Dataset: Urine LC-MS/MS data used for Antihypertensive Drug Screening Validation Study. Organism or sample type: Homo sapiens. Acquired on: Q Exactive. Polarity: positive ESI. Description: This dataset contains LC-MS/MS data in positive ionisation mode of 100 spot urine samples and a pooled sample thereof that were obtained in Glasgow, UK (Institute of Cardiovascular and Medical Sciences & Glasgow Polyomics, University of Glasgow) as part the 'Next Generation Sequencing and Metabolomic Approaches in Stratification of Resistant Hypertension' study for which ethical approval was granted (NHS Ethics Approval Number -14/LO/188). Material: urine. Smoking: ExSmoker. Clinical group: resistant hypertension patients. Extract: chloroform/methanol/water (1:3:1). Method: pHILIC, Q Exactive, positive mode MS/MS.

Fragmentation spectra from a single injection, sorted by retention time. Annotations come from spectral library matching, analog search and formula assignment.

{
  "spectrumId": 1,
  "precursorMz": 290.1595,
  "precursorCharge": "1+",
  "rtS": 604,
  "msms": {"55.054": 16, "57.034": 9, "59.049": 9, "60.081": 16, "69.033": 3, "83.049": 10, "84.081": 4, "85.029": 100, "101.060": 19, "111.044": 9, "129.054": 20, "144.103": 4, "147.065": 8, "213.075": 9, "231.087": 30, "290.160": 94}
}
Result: [M+H]+ of CAR 6:1;O2, C13H23NO6; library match, given at the level the spectrum supports. The places of the oxygens and of any double bond are not determined. Compound class: acylcarnitine.

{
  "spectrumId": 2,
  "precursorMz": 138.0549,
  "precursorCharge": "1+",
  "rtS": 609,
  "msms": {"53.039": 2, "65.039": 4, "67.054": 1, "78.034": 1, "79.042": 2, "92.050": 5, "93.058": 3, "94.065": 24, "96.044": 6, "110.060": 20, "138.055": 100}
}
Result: Putatively Trigonelline (C7H7NO2, [M+H]+): C[n+]1cccc(C(=O)[O-])c1

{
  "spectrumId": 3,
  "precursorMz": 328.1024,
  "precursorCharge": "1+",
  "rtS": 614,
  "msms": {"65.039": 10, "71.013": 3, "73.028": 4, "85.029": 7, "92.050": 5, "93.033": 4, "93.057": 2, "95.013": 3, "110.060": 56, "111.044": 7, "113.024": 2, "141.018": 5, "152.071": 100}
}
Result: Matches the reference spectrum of Acetaminophen glucuronide. Formula C14H17NO8, ion [M+H]+, structure CC(=O)Nc1ccc(OC2OC(C(=O)O)C(O)C(O)C2O)cc1. Isomers are not excluded.

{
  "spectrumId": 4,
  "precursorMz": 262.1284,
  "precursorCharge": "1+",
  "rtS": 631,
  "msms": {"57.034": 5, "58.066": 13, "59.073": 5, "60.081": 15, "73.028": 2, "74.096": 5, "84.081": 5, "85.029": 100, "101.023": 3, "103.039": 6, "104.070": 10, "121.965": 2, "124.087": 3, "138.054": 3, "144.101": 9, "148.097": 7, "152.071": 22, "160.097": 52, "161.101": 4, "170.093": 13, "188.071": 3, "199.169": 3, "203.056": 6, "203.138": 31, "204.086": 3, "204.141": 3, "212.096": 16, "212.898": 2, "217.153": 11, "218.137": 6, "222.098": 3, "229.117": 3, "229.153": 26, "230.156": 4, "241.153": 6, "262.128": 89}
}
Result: CAR 4:1;O2, C11H19NO6, [M+H]+; acylcarnitine by its class-specific fragments.

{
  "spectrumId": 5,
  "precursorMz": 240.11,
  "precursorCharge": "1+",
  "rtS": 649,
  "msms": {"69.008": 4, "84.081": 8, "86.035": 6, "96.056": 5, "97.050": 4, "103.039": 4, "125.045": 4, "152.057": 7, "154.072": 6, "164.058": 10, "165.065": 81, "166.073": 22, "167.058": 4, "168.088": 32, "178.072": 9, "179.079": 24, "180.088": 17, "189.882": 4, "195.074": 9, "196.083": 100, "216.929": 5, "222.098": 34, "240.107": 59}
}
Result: C9H13N5O3, seen as [M+H]+. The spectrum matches Dihydrobiopterin, CC(O)C(O)C1=Nc2c([nH]c(N)nc2=O)NC1 (MSI level 2). No standard was run, so an isomer is possible.

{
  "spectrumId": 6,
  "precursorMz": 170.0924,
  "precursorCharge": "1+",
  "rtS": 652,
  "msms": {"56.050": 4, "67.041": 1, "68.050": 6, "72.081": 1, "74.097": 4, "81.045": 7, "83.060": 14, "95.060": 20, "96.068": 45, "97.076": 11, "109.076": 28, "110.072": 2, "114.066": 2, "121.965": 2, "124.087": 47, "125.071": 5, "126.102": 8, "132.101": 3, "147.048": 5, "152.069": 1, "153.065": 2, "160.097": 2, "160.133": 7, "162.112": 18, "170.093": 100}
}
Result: 1-Methyl-L-histidine, C7H11N3O2, [M+H]+, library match (level 2). SMILES Cn1cnc(CC(N)C(=O)O)c1 Regioisomers cannot be ruled out by MS2. Belongs to Carboxylic acids and derivatives.

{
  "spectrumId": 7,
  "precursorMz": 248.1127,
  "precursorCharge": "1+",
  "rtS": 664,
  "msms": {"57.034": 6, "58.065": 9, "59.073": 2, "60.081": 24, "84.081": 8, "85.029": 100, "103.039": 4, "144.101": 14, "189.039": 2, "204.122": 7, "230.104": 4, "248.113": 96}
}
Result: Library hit: Malonylcarnitine; C10H17NO6; [M+H]+; C[N+](C)(C)CC(CC(=O)[O-])OC(=O)CC(=O)O. Belongs to Fatty Acyls.

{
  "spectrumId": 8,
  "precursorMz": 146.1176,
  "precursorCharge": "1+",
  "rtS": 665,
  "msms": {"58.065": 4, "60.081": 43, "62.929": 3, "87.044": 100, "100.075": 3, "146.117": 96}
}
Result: No confident match or formula.
